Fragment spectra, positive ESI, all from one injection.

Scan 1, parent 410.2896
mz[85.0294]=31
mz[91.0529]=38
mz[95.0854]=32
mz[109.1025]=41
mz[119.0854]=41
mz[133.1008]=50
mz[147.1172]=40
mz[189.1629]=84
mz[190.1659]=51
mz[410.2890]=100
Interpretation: Composition C23H40NO5+; not identified further. Estimated probability 0.98. It comes off at 2.9 min.
Peak formulas, by exact mass: m/z 410.2890 C23H40NO5+ precursor; m/z 189.1629 C14H21+; m/z 147.1172 C11H15+; m/z 133.1008 C10H13+; m/z 119.0854 C9H11+; m/z 95.0854 C7H11+; m/z 91.0529 C7H7+

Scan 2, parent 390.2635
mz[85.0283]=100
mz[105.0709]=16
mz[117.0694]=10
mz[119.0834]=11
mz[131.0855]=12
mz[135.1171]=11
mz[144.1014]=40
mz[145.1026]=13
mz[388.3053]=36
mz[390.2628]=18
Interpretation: Composition C23H36NO4+; not identified further. Estimated probability 0.96. It comes off at 2.9 min.
Peak formulas, by exact mass: m/z 390.2628 C23H36NO4+ precursor; m/z 144.1014 C7H14NO2+; m/z 135.1171 C10H15+; m/z 131.0855 C10H11+; m/z 117.0694 C9H9+; m/z 85.0283 C4H5O2+

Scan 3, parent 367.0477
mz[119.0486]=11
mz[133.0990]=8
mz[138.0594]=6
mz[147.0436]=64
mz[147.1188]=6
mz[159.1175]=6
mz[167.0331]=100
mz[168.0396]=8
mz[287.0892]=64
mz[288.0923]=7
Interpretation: Ion C16H15O8S+, likely [M+H]+ of C16H14O8S; structure open. Estimated probability 0.94. It comes off at 2.3 min.
Peak formulas, by exact mass: m/z 287.0892 C16H15O5+ (loss of SO3); m/z 167.0331 C8H7O4+; m/z 147.0436 C9H7O2+; m/z 119.0486 C8H7O+

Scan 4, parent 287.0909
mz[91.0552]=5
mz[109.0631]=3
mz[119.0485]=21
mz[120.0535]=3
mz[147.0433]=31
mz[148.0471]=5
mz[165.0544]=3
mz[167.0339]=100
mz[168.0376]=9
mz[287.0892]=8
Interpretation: [M+H]+ of Sakuranetin (C16H14O5); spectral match. COc1cc(O)c2c(c1)OC(c1ccc(O)cc1)CC2=O. It comes off at 2.8 min.
Peak formulas, by exact mass: m/z 287.0892 C16H15O5+ precursor; m/z 167.0339 C8H7O4+; m/z 147.0433 C9H7O2+; m/z 119.0485 C8H7O+

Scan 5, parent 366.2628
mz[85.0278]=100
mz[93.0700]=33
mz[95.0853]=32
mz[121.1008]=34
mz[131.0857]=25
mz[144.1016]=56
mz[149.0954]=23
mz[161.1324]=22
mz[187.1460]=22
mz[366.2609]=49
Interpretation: Composition C21H36NO4+; not identified further. Estimated probability 0.92. It comes off at 2.8 min.
Peak formulas, by exact mass: m/z 366.2609 C21H36NO4+ precursor; m/z 161.1324 C12H17+; m/z 149.0954 C10H13O+; m/z 144.1016 C7H14NO2+; m/z 131.0857 C10H11+; m/z 121.1008 C9H13+; m/z 95.0853 C7H11+; m/z 93.0700 C7H9+; m/z 85.0278 C4H5O2+

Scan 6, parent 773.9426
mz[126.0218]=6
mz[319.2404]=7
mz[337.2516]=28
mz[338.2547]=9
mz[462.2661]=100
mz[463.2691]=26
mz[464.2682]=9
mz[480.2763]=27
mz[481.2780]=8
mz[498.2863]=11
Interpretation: No annotation. It comes off at 2.2 min.

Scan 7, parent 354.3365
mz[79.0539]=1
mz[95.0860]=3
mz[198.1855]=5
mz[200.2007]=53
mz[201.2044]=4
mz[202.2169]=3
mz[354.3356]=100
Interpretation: Composition C22H44NO2+; not identified further. Estimated probability 0.94. It comes off at 2.5 min.
Peak formulas, by exact mass: m/z 354.3356 C22H44NO2+ precursor; m/z 202.2169 C12H28NO+; m/z 200.2007 C12H26NO+; m/z 198.1855 C12H24NO+; m/z 95.0860 C7H11+

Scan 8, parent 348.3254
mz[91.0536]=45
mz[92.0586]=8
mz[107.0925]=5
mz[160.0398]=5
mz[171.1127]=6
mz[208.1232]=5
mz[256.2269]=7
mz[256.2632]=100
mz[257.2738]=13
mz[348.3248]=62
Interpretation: Composition C23H42NO+; not identified further. Estimated probability 0.94. It comes off at 2.8 min.
Peak formulas, by exact mass: m/z 348.3248 C23H42NO+ precursor; m/z 256.2632 C16H34NO+ (loss of C7H8); m/z 91.0536 C7H7+

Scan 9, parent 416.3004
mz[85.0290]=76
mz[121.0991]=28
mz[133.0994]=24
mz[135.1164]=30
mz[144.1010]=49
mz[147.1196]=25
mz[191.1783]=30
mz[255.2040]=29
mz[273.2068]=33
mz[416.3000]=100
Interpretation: CAR 15:1;O2, C22H41NO6, [M+H]+; acylcarnitine by its class-specific fragments. It comes off at 2.5 min.
Peak formulas, by exact mass: m/z 416.3000 C22H42NO6+ precursor; m/z 191.1783 C14H23+; m/z 144.1010 C7H14NO2+; m/z 135.1164 C10H15+; m/z 85.0290 C4H5O2+

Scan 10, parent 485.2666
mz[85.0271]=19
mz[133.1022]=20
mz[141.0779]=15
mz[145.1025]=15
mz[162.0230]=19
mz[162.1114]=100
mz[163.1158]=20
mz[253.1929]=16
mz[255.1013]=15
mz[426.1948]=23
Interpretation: No confident match or formula. It comes off at 2.9 min.

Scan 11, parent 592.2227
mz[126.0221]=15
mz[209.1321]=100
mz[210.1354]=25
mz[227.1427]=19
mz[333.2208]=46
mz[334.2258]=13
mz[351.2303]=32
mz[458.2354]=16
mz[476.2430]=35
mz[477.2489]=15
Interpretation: Composition C26H42NO10S2+; not identified further. Estimated probability 0.90. It comes off at 2.0 min.
Peak formulas, by exact mass: m/z 476.2430 C23H40O8S+•; m/z 351.2303 C24H31O2+; m/z 333.2208 C24H29O+; m/z 227.1427 C16H19O+; m/z 209.1321 C16H17+; m/z 126.0221 C2H8NO3S+

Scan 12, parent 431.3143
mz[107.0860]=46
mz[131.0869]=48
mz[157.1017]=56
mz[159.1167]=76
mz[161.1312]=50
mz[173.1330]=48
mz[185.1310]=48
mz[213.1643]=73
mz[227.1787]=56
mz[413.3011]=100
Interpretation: Composition C27H43O4+; not identified further. Estimated probability 1.00. It comes off at 2.3 min.
Peak formulas, by exact mass: m/z 413.3011 C27H41O3+ (loss of H2O); m/z 227.1787 C17H23+; m/z 213.1643 C16H21+; m/z 185.1310 C14H17+; m/z 161.1312 C12H17+; m/z 159.1167 C12H15+; m/z 107.0860 C8H11+

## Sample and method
Source: Mus musculus
Instrument: impact
Study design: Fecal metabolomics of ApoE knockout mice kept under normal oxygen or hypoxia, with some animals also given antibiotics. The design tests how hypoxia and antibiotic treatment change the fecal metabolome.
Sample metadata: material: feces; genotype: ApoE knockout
Dataset: ApoE-Knockout Mice Hypoxia Antibiotics
